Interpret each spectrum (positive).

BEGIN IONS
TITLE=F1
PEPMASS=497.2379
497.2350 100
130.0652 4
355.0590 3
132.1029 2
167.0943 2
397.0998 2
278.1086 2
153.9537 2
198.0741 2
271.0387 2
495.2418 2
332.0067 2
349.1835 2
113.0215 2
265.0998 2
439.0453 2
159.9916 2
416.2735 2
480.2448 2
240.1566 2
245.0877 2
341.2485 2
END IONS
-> Unassigned. tR 0.7 min.

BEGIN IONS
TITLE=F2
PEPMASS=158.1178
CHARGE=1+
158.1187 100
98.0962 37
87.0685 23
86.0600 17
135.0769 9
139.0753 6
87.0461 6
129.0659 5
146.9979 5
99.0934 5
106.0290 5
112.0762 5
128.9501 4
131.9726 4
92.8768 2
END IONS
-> Fragment formulas: 98.0962 C6H12N+, 86.0600 C4H8NO+. The ion is C8H16NO2+. tR 0.7 min.

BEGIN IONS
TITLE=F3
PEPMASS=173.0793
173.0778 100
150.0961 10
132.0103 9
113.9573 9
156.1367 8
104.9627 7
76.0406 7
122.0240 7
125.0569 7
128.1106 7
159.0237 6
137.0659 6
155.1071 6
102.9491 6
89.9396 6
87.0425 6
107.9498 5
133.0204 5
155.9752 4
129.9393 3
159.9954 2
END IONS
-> No annotation. tR 0.8 min.

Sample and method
Sample origin: Homo sapiens
Instrument: maXis
Sample: method: RP C18 LC-MS/MS positive, maXis qTOF; material: feces (swab extract); extract: 90% ethanol
Title: AMG 500 antibiotics 09222016
Keywords: Fecal, American Gut, antibiotic
Repository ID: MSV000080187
